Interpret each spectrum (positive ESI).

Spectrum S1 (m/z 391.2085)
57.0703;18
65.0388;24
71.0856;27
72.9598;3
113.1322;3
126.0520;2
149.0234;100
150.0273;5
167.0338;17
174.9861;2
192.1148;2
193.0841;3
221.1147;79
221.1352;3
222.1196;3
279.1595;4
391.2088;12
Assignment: Likely formula C20H32O6 ([M+Na]+, ion C20H32NaO6+). (p = 0.92). Retention 539 s.
Fragment ions: 57.0703: C4H9+ | 65.0388: C5H5+ | 71.0856: C5H11+ | 149.0234: C8H5O3+ | 167.0338: C8H7O4+ | 221.1147: C11H18NaO3+ | 391.2088: C20H32NaO6+ (precursor)

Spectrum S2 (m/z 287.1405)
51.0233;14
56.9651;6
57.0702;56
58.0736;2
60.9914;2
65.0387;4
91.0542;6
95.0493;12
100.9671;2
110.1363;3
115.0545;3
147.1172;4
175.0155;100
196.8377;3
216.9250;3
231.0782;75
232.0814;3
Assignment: Likely formula C14H23O4P ([M+H]+, ion C14H24O4P+). (p = 0.99). Retention 540 s.
Chance of each structure for C14H23O4P [M+H]+: (2,4-ditert-butylphenyl) dihydrogen phosphate, CC(C)(C)c1ccc(OP(=O)(O)O)c(C(C)(C)C)c1 (33%) | (3,5-ditert-butylphenyl) dihydrogen phosphate, CC(C)(C)c1cc(OP(=O)(O)O)cc(C(C)(C)C)c1 (5%) | something else (62%)
Fragment ions: 51.0233: C4H3+ | 57.0702: C4H9+ | 65.0387: C5H5+ | 91.0542: C7H7+ | 95.0493: C6H7O+ | 175.0155: C6H8O4P+ | 231.0782: C10H16O4P+ (loss of C4H8)

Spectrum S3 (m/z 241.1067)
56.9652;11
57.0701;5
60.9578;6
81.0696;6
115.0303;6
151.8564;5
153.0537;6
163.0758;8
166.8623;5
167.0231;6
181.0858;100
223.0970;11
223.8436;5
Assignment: Likely formula C12H16O5 ([M+H]+, ion C12H17O5+). (p = 0.98). Retention 542 s.
Chance of each structure for C12H16O5 [M+H]+: CMPF, CCCc1oc(CCC(=O)O)c(C(=O)O)c1C (23%) | 2-carboxyethyl-5-furanpentanoic acid, O=C(O)CCCCc1ccc(CCC(=O)O)o1 (5%) | 4-[2-(2-carboxyethyl)-4-methylfuran-3-yl]butanoic acid, Cc1coc(CCC(=O)O)c1CCCC(=O)O (4%) | 3,4-dimethyl-5-carboxyethyl-2-furanpropanoic acid, Cc1c(CCC(=O)O)oc(CCC(=O)O)c1C (4%) | something else (64%)
Fragment ions: 57.0701: C4H9+ | 81.0696: C6H9+ | 153.0537: C8H9O3+ (loss of C4H8O2) | 163.0758: C10H11O2+ (loss of C2H6O3) | 181.0858: C10H13O3+ (loss of C2H4O2) | 223.0970: C12H15O4+ (loss of H2O)

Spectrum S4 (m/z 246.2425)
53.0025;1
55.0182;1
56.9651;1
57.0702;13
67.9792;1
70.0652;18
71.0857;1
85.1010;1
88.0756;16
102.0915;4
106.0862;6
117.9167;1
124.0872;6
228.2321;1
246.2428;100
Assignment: Ion formula C14H32NO2+; adduct and structure open. (p = 1.00). Retention 546 s.
Fragment ions: 57.0702: C4H9+ | 71.0857: C5H11+ | 228.2321: C14H30NO+ (loss of H2O) | 246.2428: C14H32NO2+ (precursor)

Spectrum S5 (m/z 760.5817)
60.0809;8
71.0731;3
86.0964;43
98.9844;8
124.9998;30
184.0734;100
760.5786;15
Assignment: Lipid: PC 34:1 (C42H82NO8P, [M+H]+). Retention 552 s.
Fragment ions: 60.0809: C3H10N+ | 86.0964: C5H12N+ | 98.9844: H4O4P+ | 124.9998: C2H6O4P+ | 184.0734: C5H15NO4P+ | 760.5786: C42H83NO8P+ (precursor)

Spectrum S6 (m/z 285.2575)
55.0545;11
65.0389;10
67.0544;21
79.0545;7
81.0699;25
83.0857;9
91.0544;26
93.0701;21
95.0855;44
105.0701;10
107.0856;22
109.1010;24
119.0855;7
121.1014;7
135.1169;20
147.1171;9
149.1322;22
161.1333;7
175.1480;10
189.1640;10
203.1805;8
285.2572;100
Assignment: Ion formula C21H33+; adduct and structure open. (p = 0.99). Retention 571 s.
Fragment ions: 55.0545: C4H7+ | 65.0389: C5H5+ | 67.0544: C5H7+ | 79.0545: C6H7+ | 81.0699: C6H9+ | 83.0857: C6H11+ | 91.0544: C7H7+ | 93.0701: C7H9+ | 95.0855: C7H11+ | 105.0701: C8H9+ | 107.0856: C8H11+ | 109.1010: C8H13+ | 119.0855: C9H11+ | 121.1014: C9H13+ | 135.1169: C10H15+ | 147.1171: C11H15+ | 149.1322: C11H17+ | 161.1333: C12H17+ | 175.1480: C13H19+ | 189.1640: C14H21+ (loss of C7H12) | 285.2572: C21H33+ (precursor)

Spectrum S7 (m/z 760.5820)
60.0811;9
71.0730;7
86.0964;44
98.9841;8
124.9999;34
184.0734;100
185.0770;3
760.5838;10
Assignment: PC 34:1, C42H82NO8P, [M+H]+; phosphatidylcholine by its class-specific fragments. Retention 575 s.
Fragment ions: 60.0811: C3H10N+ | 86.0964: C5H12N+ | 98.9841: H4O4P+ | 124.9999: C2H6O4P+ | 184.0734: C5H15NO4P+ | 760.5838: C42H83NO8P+ (precursor)

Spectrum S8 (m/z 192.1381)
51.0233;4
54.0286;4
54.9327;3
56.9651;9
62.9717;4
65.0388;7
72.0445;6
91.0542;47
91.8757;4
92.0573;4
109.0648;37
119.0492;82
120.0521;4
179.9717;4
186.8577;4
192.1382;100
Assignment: Ion formula C12H18NO+; adduct and structure open. Class: Benzene and substituted derivatives. (p = 1.00). Retention 575 s.
Fragment ions: 51.0233: C4H3+ | 65.0388: C5H5+ | 72.0445: C3H6NO+ | 91.0542: C7H7+ | 109.0648: C7H9O+ (loss of C5H9N) | 119.0492: C8H7O+ (loss of C4H11N) | 192.1382: C12H18NO+ (precursor)

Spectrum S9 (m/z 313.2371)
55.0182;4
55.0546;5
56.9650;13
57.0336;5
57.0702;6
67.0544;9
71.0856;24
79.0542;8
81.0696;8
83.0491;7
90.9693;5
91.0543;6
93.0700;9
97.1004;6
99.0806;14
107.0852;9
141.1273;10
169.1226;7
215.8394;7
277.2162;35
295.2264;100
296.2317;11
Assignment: Likely formula C18H32O4 ([M+H]+, ion C18H33O4+). (p = 0.82). Retention 583 s.
Chance of each structure for C18H32O4 [M+H]+: CCCCCC(=O)CCCC(=O)CCCCCCCC(=O)O (in silico) (14%) | something else (86%)
Fragment ions: 55.0182: C3H3O+ | 55.0546: C4H7+ | 57.0336: C3H5O+ | 57.0702: C4H9+ | 67.0544: C5H7+ | 71.0856: C5H11+ | 79.0542: C6H7+ | 81.0696: C6H9+ | 83.0491: C5H7O+ | 91.0543: C7H7+ | 93.0700: C7H9+ | 97.1004: C7H13+ | 99.0806: C6H11O+ | 107.0852: C8H11+ | 141.1273: C9H17O+ | 169.1226: C10H17O2+ | 277.2162: C18H29O2+ (loss of 2 H2O) | 295.2264: C18H31O3+ (loss of H2O)

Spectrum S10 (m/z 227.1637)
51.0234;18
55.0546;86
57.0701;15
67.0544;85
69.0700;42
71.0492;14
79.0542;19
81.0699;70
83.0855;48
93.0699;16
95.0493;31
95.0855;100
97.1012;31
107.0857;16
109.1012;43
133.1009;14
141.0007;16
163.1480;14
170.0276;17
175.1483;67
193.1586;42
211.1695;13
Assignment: Ion formula C13H23O3+; adduct and structure open. (p = 1.00). Retention 596 s.
Fragment ions: 51.0234: C4H3+ | 55.0546: C4H7+ | 57.0701: C4H9+ | 67.0544: C5H7+ | 69.0700: C5H9+ | 71.0492: C4H7O+ | 79.0542: C6H7+ | 81.0699: C6H9+ | 83.0855: C6H11+ | 93.0699: C7H9+ | 95.0493: C6H7O+ | 95.0855: C7H11+ | 97.1012: C7H13+ | 107.0857: C8H11+ | 109.1012: C8H13+ | 133.1009: C10H13+ (loss of C3H10O3) | 163.1480: C12H19+ (loss of CH2O2 + H2O)

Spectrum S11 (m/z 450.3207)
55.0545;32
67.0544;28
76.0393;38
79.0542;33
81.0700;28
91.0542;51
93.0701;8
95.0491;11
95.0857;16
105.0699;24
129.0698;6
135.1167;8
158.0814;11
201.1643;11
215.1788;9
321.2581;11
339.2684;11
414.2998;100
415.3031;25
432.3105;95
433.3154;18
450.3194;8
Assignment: Ion formula C26H44NO5+; adduct and structure open. Class: Steroids and steroid derivatives. (p = 1.00). Retention 604 s.
Fragment ions: 55.0545: C4H7+ | 67.0544: C5H7+ | 76.0393: C2H6NO2+ | 79.0542: C6H7+ | 81.0700: C6H9+ | 91.0542: C7H7+ | 93.0701: C7H9+ | 95.0491: C6H7O+ | 95.0857: C7H11+ | 105.0699: C8H9+ | 129.0698: C10H9+ | 135.1167: C10H15+ | 158.0814: C7H12NO3+ | 201.1643: C15H21+ | 215.1788: C16H23+ | 321.2581: C24H33+ | 339.2684: C24H35O+ | 414.2998: C26H40NO3+ (loss of 2 H2O) | 432.3105: C26H42NO4+ (loss of H2O) | 450.3194: C26H44NO5+ (precursor)

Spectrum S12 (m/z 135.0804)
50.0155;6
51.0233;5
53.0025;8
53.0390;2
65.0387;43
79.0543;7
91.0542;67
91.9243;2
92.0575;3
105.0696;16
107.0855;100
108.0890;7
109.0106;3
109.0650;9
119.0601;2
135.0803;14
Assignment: Likely formula C9H10O ([M+H]+, ion C9H11O+). Class: Benzene and substituted derivatives. (p = 0.95). Retention 605 s.
Chance of each structure for C9H10O [M+H]+: 3,4-Dimethylbenzaldehyde, Cc1ccc(C=O)cc1C (10%) | 2,4-Dimethylbenzaldehyde, Cc1ccc(C=O)c(C)c1 (10%) | something else (80%)
Fragment ions: 51.0233: C4H3+ (loss of C5H8O) | 53.0025: C3HO+ (loss of C6H10) | 65.0387: C5H5+ (loss of C4H6O) | 79.0543: C6H7+ (loss of C3H4O) | 91.0542: C7H7+ (loss of C2H4O) | 105.0696: C8H9+ (loss of CH2O) | 107.0855: C8H11+ (loss of CO) | 109.0650: C7H9O+ (loss of C2H2) | 135.0803: C9H11O+ (precursor)

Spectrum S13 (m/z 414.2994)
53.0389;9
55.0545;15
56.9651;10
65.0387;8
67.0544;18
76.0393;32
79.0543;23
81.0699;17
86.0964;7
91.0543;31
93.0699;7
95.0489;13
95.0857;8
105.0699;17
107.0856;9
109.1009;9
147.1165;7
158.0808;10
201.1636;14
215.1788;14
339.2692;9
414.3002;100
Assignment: Ion formula C26H40NO3+; adduct and structure open. Class: Steroids and steroid derivatives. (p = 1.00). Retention 605 s.
Fragment ions: 53.0389: C4H5+ | 55.0545: C4H7+ | 65.0387: C5H5+ | 67.0544: C5H7+ | 76.0393: C2H6NO2+ | 79.0543: C6H7+ | 81.0699: C6H9+ | 86.0964: C5H12N+ | 91.0543: C7H7+ | 93.0699: C7H9+ | 95.0489: C6H7O+ | 95.0857: C7H11+ | 105.0699: C8H9+ | 107.0856: C8H11+ | 109.1009: C8H13+ | 147.1165: C11H15+ | 158.0808: C7H12NO3+ | 201.1636: C15H21+ | 215.1788: C16H23+ | 339.2692: C24H35O+ (loss of C2H5NO2) | 414.3002: C26H40NO3+ (precursor)

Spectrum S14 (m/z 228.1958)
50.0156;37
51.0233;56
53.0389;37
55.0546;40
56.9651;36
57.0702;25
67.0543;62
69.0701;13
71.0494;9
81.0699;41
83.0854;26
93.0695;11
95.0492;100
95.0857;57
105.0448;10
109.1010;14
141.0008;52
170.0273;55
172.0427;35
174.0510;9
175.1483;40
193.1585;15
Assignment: Ion formula C13H26NO2+; adduct and structure open. (p = 0.99). Retention 612 s.
Fragment ions: 50.0156: C4H2+• | 51.0233: C4H3+ | 53.0389: C4H5+ | 55.0546: C4H7+ | 57.0702: C4H9+ | 67.0543: C5H7+ | 69.0701: C5H9+ | 71.0494: C4H7O+ | 81.0699: C6H9+ | 83.0854: C6H11+ | 93.0695: C7H9+ | 95.0492: C6H7O+ | 95.0857: C7H11+ | 109.1010: C8H13+ | 175.1483: C13H19+ (loss of 2 H2O + NH3) | 193.1585: C13H21O+ (loss of H2O + NH3)

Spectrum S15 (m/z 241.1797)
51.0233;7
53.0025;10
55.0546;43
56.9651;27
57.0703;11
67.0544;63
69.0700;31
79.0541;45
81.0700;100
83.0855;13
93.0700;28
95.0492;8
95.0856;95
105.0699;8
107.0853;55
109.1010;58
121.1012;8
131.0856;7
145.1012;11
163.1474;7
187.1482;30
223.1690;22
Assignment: Ion formula C14H25O3+; adduct and structure open. (p = 0.99). Retention 615 s.
Fragment ions: 51.0233: C4H3+ | 53.0025: C3HO+ | 55.0546: C4H7+ | 57.0703: C4H9+ | 67.0544: C5H7+ | 69.0700: C5H9+ | 79.0541: C6H7+ | 81.0700: C6H9+ | 83.0855: C6H11+ | 93.0700: C7H9+ | 95.0492: C6H7O+ | 95.0856: C7H11+ | 105.0699: C8H9+ | 107.0853: C8H11+ | 109.1010: C8H13+ | 121.1012: C9H13+ | 131.0856: C10H11+ | 145.1012: C11H13+ (loss of C3H12O3) | 163.1474: C12H19+ (loss of C2H6O3) | 187.1482: C14H19+ (loss of 3 H2O) | 223.1690: C14H23O2+ (loss of H2O)

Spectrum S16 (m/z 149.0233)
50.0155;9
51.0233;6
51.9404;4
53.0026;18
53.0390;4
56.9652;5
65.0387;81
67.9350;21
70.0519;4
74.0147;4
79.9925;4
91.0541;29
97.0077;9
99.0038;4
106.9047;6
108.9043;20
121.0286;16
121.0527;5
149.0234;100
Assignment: Ion formula C8H5O3+; adduct and structure open. (p = 1.00). Retention 619 s.
Fragment ions: 50.0155: C4H2+• | 51.0233: C4H3+ (loss of C4H2O3) | 53.0026: C3HO+ (loss of C5H4O2) | 65.0387: C5H5+ (loss of C3O3) | 121.0286: C7H5O2+ (loss of CO) | 149.0234: C8H5O3+ (precursor)

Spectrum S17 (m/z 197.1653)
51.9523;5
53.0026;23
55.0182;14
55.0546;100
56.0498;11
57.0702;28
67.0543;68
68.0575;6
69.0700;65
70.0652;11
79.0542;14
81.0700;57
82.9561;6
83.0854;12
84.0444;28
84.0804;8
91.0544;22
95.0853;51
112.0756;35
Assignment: Tentative composition C11H21N2O+. (p = 0.88). Retention 620 s.
Fragment ions: 53.0026: C3HO+ | 55.0182: C3H3O+ | 55.0546: C4H7+ | 56.0498: C3H6N+ | 57.0702: C4H9+ | 67.0543: C5H7+ | 69.0700: C5H9+ | 70.0652: C4H8N+ | 79.0542: C6H7+ | 81.0700: C6H9+ | 83.0854: C6H11+ | 84.0444: C4H6NO+ | 84.0804: C5H10N+ | 91.0544: C7H7+ | 95.0853: C7H11+ | 112.0756: C6H10NO+ (loss of C5H11N)

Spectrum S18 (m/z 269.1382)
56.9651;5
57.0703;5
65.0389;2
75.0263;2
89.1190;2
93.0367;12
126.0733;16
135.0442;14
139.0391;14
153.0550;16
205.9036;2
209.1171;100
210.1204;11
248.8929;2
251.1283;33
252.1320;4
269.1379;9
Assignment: Ion formula C14H21O5+; adduct and structure open. (p = 0.94). Retention 628 s.
Fragment ions: 57.0703: C4H9+ | 135.0442: C8H7O2+ | 139.0391: C7H7O3+ | 153.0550: C8H9O3+ | 209.1171: C12H17O3+ (loss of C2H4O2) | 251.1283: C14H19O4+ (loss of H2O) | 269.1379: C14H21O5+ (precursor)

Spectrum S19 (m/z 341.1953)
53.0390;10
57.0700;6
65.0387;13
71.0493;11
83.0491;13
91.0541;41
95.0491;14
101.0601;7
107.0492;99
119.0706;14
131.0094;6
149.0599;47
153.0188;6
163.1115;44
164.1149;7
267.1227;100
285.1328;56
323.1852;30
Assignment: Ion formula C18H29O6+; adduct and structure open. (p = 1.00). Retention 633 s.
Fragment ions: 53.0390: C4H5+ | 57.0700: C4H9+ | 65.0387: C5H5+ | 71.0493: C4H7O+ | 83.0491: C5H7O+ | 91.0541: C7H7+ | 95.0491: C6H7O+ | 101.0601: C5H9O2+ | 107.0492: C7H7O+ | 119.0706: C5H11O3+ | 149.0599: C9H9O2+ | 153.0188: C7H5O4+ | 163.1115: C11H15O+ | 267.1227: C14H19O5+ (loss of C4H10O) | 285.1328: C14H21O6+ (loss of C4H8) | 323.1852: C18H27O5+ (loss of H2O)

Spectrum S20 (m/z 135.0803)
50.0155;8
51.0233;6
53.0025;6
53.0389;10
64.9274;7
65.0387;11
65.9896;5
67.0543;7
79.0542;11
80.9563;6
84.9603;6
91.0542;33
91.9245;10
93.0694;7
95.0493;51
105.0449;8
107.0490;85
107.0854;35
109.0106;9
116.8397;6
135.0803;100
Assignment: Ion formula C9H11O+; adduct and structure open. (p = 1.00). Retention 637 s.
Fragment ions: 51.0233: C4H3+ (loss of C5H8O) | 53.0025: C3HO+ (loss of C6H10) | 53.0389: C4H5+ (loss of C5H6O) | 65.0387: C5H5+ (loss of C4H6O) | 67.0543: C5H7+ (loss of C4H4O) | 79.0542: C6H7+ (loss of C3H4O) | 91.0542: C7H7+ (loss of C2H4O) | 93.0694: C7H9+ (loss of C2H2O) | 95.0493: C6H7O+ (loss of C3H4) | 107.0490: C7H7O+ (loss of C2H4) | 107.0854: C8H11+ (loss of CO) | 135.0803: C9H11O+ (precursor)

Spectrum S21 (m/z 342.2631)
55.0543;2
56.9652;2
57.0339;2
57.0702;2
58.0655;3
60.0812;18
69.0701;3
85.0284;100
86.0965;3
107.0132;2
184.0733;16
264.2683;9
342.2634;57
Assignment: [M+H]+ of CAR 12:1, C19H35NO4 (rule-based lipid annotation). Double-bond position and branching are not determined. Retention 643 s.
Fragment ions: 60.0812: C3H10N+ | 85.0284: C4H5O2+ | 184.0733: C9H12O4+• | 264.2683: C18H34N+ (loss of CH2O4) | 342.2634: C19H36NO4+ (precursor)

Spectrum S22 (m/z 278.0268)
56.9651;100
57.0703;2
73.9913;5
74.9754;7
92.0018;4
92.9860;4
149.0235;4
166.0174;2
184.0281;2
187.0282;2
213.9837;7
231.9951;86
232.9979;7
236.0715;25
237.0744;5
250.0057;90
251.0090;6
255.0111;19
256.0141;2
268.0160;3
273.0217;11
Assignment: No confident match or formula. Retention 647 s.

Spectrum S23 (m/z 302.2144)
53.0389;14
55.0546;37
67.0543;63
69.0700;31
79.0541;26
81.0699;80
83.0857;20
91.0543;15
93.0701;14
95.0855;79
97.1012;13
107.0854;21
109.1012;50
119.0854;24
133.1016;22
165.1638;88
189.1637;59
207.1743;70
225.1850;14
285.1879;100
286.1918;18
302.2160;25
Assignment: Tentative composition C16H32NO2S+. (p = 0.81). Retention 660 s.
Fragment ions: 53.0389: C4H5+ | 55.0546: C4H7+ | 67.0543: C5H7+ | 69.0700: C5H9+ | 79.0541: C6H7+ | 81.0699: C6H9+ | 83.0857: C6H11+ | 91.0543: C7H7+ | 93.0701: C7H9+ | 95.0855: C7H11+ | 97.1012: C7H13+ | 107.0854: C8H11+ | 109.1012: C8H13+ | 119.0854: C9H11+ | 133.1016: C10H13+ | 165.1638: C12H21+ | 189.1637: C14H21+ | 207.1743: C14H23O+ (loss of C2H9NOS) | 225.1850: C14H25O2+ (loss of C2H7NS) | 285.1879: C16H29O2S+ (loss of NH3) | 302.2160: C16H32NO2S+ (precursor)

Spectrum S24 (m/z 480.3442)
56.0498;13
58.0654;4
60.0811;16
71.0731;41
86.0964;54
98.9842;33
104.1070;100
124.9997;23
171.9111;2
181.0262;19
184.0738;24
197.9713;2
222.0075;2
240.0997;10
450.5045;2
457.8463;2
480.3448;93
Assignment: Ion formula C24H51NO6P+; adduct and structure open. Class: Glycerophospholipids. (p = 1.00). Retention 673 s.
Fragment ions: 56.0498: C3H6N+ | 60.0811: C3H10N+ | 86.0964: C5H12N+ | 98.9842: H4O4P+ | 104.1070: C5H14NO+ | 124.9997: C2H6O4P+ | 181.0262: C5H10O5P+ | 184.0738: C5H15NO4P+ | 240.0997: C8H19NO5P+ | 480.3448: C24H51NO6P+ (precursor)

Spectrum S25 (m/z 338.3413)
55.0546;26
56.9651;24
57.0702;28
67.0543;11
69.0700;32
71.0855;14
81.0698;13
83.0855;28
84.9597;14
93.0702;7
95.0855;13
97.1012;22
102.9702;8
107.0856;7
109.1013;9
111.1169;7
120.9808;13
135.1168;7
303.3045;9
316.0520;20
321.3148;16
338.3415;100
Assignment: Likely formula C22H43NO ([M+H]+, ion C22H44NO+). Class: Fatty Acyls. (p = 0.96). Retention 677 s.
Fragment ions: 55.0546: C4H7+ | 57.0702: C4H9+ | 67.0543: C5H7+ | 69.0700: C5H9+ | 71.0855: C5H11+ | 81.0698: C6H9+ | 83.0855: C6H11+ | 93.0702: C7H9+ | 95.0855: C7H11+ | 97.1012: C7H13+ | 107.0856: C8H11+ | 109.1013: C8H13+ | 111.1169: C8H15+ | 135.1168: C10H15+ | 303.3045: C22H39+ (loss of H2O + NH3) | 321.3148: C22H41O+ (loss of NH3) | 338.3415: C22H44NO+ (precursor)

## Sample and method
Sample origin: Homo sapiens
MS platform: Q Exactive
Study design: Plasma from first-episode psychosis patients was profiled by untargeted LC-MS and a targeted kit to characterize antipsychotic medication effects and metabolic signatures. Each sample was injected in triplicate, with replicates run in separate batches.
Clinical group: first episode psychosis
Material: plasma
Dataset: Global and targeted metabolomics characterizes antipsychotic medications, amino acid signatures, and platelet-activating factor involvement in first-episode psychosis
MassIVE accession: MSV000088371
